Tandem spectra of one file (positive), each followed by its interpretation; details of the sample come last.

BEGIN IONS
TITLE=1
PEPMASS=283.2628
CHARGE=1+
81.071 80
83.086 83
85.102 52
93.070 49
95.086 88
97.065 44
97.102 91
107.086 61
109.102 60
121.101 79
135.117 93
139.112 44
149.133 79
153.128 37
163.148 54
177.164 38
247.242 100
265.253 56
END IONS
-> Composition C18H35O2+; not identified further. (p = 1.00). Retention 399 s.

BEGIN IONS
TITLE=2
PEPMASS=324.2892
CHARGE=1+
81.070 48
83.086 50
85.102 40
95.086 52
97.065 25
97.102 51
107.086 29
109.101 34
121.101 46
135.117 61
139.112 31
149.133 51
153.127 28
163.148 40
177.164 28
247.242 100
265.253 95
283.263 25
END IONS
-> Main product ions: 265.253 C18H33O+, 247.242 C18H31+, 149.133 C11H17+, 135.117 C10H15+, 97.102 C7H13+, 95.086 C7H11+. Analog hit: FA 18:1 amide | [M+H]+ | delta +42.0106 | +C2H2O. Likely C20H37NO2, observed as [M+H]+. The scaffold is a hypothesis. Retention 399 s.

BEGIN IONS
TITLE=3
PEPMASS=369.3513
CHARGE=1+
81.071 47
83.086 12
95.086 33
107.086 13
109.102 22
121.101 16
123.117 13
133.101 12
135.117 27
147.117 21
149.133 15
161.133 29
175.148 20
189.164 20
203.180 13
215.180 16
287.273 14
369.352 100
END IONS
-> Peaks explained: 161.133 C12H17+, 95.086 C7H11+, 81.071 C6H9+. Composition C27H45+; not identified further. Likely class: Steroids and steroid derivatives. (p = 1.00). Retention 405 s.

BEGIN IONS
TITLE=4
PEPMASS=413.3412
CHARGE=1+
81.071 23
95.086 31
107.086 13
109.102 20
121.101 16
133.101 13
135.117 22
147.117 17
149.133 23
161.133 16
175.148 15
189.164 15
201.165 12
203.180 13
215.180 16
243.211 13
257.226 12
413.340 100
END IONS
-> Fragments: 149.133 C11H17+, 95.086 C7H11+, 81.071 C6H9+. Composition C28H45O2+; not identified further. Likely class: Steroids and steroid derivatives. (p = 1.00). Retention 406 s.

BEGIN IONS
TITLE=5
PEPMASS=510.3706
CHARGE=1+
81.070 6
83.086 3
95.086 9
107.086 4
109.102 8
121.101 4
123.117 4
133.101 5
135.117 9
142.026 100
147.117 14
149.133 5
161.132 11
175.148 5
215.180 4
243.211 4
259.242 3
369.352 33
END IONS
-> Fragments: 369.352 C27H45+, 142.026 C2H9NO4P+. C29H52NO4P, [M+H]+, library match (level 2). SMILES C12=CCC3C(CCC4(C)C(C(C)CCCC(C)C)CCC34)C1(C)CCC(OP(=O)(O)OCCN)C2. Retention 407 s.

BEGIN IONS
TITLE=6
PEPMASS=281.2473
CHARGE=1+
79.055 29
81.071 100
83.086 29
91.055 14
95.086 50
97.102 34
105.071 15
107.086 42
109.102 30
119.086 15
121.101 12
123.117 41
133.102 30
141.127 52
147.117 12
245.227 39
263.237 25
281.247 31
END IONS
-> Peaks explained: 141.127 C9H17O+, 81.071 C6H9+. Composition C18H33O2+; not identified further. Likely class: Fatty Acyls. (p = 1.00). Retention 410 s.

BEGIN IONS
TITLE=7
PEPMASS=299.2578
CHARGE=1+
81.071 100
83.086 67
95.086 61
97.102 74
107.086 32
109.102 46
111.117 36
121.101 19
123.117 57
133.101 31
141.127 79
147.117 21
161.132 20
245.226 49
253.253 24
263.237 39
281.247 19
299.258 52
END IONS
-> Main product ions: 141.127 C9H17O+, 97.102 C7H13+, 81.071 C6H9+. Composition C18H35O3+; not identified further. (p = 1.00). Retention 410 s.

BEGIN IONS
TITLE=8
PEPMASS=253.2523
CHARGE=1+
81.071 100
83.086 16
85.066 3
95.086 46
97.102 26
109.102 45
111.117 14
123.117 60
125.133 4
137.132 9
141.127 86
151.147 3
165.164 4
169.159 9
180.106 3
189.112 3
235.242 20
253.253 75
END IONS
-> Peaks explained: 141.127 C9H17O+, 123.117 C9H15+, 95.086 C7H11+, 81.071 C6H9+. Composition C17H33O+; not identified further. (p = 1.00) Co-elutes with scan 7, which gives this ion as a fragment: possibly formed in the source. Retention 411 s.

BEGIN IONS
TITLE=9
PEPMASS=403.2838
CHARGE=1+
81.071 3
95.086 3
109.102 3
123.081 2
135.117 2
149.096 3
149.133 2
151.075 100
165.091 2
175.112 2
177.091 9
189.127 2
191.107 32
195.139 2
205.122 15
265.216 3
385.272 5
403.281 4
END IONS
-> Main product ions: 205.122 C13H17O2+, 191.107 C12H15O2+, 177.091 C11H13O2+, 151.075 C9H11O2+. Composition C25H39O4+; not identified further. (p = 1.00). Retention 411 s.

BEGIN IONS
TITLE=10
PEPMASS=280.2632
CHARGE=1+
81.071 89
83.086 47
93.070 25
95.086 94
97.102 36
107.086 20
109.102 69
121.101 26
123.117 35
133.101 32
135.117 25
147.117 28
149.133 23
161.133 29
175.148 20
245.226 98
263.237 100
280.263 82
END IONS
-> Peaks explained: 263.237 C18H31O+, 245.226 C18H29+. Composition C18H34NO+; not identified further. Likely class: Fatty Acyls. (p = 0.99). Retention 411 s.

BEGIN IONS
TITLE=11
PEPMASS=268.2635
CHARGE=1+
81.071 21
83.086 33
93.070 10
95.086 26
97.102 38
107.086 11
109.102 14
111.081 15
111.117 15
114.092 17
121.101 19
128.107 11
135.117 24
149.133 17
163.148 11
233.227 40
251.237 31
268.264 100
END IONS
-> Peaks explained: 233.227 C17H29+, 97.102 C7H13+. Composition C17H34NO+; not identified further. (p = 1.00). Retention 417 s.

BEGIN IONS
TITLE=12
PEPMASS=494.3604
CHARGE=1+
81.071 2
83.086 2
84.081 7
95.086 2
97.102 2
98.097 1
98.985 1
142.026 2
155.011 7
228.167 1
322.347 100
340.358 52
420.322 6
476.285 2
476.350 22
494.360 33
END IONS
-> Fragment formulas: 340.358 C22H46NO+, 322.347 C22H44N+, 155.011 C3H8O5P+, 84.081 C5H10N+. Lipid LPE O-20:1 (C25H52NO6P, [M+H]+), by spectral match. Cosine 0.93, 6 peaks. Retention 422 s.

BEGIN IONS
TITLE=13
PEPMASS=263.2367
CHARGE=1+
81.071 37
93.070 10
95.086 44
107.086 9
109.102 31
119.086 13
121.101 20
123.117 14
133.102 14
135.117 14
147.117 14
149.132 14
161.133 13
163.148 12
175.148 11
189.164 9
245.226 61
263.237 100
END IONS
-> Fragments: 245.226 C18H29+, 109.102 C8H13+, 95.086 C7H11+, 81.071 C6H9+. Composition C18H31O+; not identified further. May be an in-source fragment. (p = 1.00). Retention 429 s.

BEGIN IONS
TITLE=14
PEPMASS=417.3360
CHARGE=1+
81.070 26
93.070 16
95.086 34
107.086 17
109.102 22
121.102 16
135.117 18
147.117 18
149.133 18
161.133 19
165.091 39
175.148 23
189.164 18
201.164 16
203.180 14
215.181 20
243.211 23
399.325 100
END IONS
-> Assigned ions: 399.325 C27H43O2+, 165.091 C10H13O2+, 95.086 C7H11+. Composition C27H45O3+; not identified further. Likely class: Steroids and steroid derivatives. (p = 1.00). Retention 429 s.

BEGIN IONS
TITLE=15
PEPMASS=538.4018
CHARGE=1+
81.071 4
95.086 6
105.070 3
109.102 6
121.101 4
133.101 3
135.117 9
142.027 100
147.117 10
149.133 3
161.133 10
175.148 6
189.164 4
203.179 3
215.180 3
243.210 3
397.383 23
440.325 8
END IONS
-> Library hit: CCC(CCC(C)C1CCC2C3CC=C4CC(OP(=O)(O)OCCN)CCC4(C)C3CCC12C)C(C)C; C31H56NO4P; [M+H]+. Retention 430 s.

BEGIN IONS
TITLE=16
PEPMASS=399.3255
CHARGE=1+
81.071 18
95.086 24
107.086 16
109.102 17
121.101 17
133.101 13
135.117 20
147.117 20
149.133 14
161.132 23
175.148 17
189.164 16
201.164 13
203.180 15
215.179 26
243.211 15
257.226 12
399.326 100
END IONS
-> Level 3: related to the [M+H-2H2O]+ ion of ChenoDeoxyCholic acid, CC(CCC(=O)O)C1CCC2C3C(O)CC4CC(O)CCC4(C)C3CCC12C, with +C3H6 (+42.0470 Da). That gives C27H43O2+. Co-elutes with scan 14, which gives this ion as a fragment: possibly formed in the source. Retention 432 s.

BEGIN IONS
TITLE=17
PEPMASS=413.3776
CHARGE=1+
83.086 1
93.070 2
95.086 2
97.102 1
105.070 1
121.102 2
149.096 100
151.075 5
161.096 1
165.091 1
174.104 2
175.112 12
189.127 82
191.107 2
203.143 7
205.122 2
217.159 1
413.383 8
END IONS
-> Fragment formulas: 189.127 C13H17O+, 175.112 C12H15O+, 149.096 C10H13O+. Composition C29H49O+; not identified further. Likely class: Prenol lipids. (p = 1.00). Retention 437 s.

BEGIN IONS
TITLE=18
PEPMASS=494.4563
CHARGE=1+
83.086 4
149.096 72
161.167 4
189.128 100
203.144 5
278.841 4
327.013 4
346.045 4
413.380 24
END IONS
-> Composition C31H60NO3+; not identified further. Likely class: Prenol lipids. (p = 0.96). Retention 438 s.

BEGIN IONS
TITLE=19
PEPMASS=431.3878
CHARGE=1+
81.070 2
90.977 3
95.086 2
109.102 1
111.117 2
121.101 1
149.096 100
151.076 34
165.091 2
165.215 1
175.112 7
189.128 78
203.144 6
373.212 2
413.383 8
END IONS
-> Fragments: 189.128 C13H17O+, 151.076 C9H11O2+, 149.096 C10H13O+. Composition C29H51O2+; not identified further. Likely class: Prenol lipids. (p = 1.00). Retention 438 s.

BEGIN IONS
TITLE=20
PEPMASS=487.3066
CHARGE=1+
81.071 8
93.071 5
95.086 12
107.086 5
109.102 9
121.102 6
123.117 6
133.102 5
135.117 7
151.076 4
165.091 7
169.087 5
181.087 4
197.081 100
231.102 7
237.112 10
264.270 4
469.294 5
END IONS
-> Fragments: 197.081 C10H13O4+, 95.086 C7H11+. Composition C29H43O6+; not identified further. Likely class: Prenol lipids. (p = 1.00). Retention 439 s.

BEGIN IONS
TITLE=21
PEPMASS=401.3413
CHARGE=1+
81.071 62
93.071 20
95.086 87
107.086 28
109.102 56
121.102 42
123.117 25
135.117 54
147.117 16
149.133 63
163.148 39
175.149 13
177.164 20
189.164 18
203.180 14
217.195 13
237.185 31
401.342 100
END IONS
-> Main product ions: 163.148 C12H19+, 149.133 C11H17+, 135.117 C10H15+, 109.102 C8H13+, 95.086 C7H11+, 81.071 C6H9+. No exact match. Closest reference: Lithocholic acid, CC(CCC(=O)O)C1CCC2C3CCC4CC(O)CCC4(C)C3CCC12C ([M+H-H2O]+ 359.2945), shifted by +42.0470 (+C3H6). That gives C27H45O2+. Retention 441 s.

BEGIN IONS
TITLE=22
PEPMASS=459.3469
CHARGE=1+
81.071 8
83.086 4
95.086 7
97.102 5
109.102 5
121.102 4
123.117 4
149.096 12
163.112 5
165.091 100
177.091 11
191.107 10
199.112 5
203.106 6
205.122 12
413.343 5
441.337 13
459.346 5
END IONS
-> Fragments: 441.337 C29H45O3+, 165.091 C10H13O2+. Composition C29H47O4+; not identified further. Likely class: Prenol lipids. (p = 1.00). Retention 444 s.

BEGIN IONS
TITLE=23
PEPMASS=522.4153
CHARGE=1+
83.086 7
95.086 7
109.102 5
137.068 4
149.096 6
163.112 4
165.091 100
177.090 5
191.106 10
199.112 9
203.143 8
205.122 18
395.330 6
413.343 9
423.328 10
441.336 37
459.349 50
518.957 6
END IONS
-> Assigned ions: 459.349 C29H47O4+, 441.336 C29H45O3+, 205.122 C13H17O2+, 165.091 C10H13O2+. Likely formula C31H52O5 ([M+NH4]+, ion C31H56NO5+). (p = 0.91). Retention 446 s.

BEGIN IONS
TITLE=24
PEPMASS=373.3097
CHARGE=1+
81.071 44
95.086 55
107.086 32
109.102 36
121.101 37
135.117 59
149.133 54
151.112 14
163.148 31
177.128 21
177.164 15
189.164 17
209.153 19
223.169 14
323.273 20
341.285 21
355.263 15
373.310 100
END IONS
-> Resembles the [M+H-H2O]+ spectrum of Lithocholic acid (CC(CCC(=O)O)C1CCC2C3CCC4CC(O)CCC4(C)C3CCC12C, m/z 359.2945); the precursor differs by +CH2. Ion formula C25H41O2+. Most simply one more CH2 (methylated form or homolog), position undetermined. Treat the relationship as a lead only. Retention 446 s.

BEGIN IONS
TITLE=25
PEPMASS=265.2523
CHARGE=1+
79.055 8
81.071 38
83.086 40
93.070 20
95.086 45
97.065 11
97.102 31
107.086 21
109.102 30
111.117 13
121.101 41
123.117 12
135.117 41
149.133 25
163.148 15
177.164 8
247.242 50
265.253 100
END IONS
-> Fragments: 247.242 C18H31+, 135.117 C10H15+, 97.102 C7H13+, 95.086 C7H11+, 83.086 C6H11+, 81.071 C6H9+. Composition C18H33O+; not identified further. Likely class: Fatty Acyls. (p = 1.00). Retention 447 s.

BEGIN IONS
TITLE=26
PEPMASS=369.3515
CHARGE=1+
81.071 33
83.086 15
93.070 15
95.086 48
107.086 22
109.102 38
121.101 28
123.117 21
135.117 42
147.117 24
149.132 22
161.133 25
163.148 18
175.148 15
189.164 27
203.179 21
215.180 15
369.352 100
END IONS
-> Composition C27H45+; not identified further. Likely class: Steroids and steroid derivatives. (p = 1.00). Retention 451 s.

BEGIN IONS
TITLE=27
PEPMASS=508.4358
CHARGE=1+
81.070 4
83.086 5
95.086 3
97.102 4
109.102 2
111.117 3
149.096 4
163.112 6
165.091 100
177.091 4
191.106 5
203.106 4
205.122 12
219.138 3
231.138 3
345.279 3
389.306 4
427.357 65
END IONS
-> Assigned ions: 427.357 C29H47O2+, 205.122 C13H17O2+, 165.091 C10H13O2+. Composition C31H58NO4+; not identified further. Likely class: Prenol lipids. (p = 1.00). Retention 451 s.

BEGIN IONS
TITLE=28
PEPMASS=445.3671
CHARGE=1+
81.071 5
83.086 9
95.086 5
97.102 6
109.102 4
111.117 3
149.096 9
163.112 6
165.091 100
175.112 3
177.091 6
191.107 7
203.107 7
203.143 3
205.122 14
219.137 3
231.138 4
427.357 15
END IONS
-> Fragments: 427.357 C29H47O2+, 205.122 C13H17O2+, 165.091 C10H13O2+, 149.096 C10H13O+. Composition C29H49O3+; not identified further. (p = 1.00). Retention 451 s.

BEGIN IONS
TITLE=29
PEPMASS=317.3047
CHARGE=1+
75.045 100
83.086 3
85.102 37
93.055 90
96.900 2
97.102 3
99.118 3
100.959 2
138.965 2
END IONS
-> Assigned ions: 93.055 C3H9O3+, 85.102 C6H13+, 75.045 C3H7O2+. [M+H]+ of MG O-16:0, C19H40O3. (p = 0.95). Retention 452 s.

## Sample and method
Sample origin: Mus musculus
MS platform: Q Exactive
Sample: material: feces; diet phase: returned to normal diet; treatment: iron-deficient diet; extract: methanol-water (4:1); health: healthy; method: C18 reverse phase, ESI positive, Q Exactive, microflow; time: day 82
Study: 09182020 Mouse diet study microflow
Keywords: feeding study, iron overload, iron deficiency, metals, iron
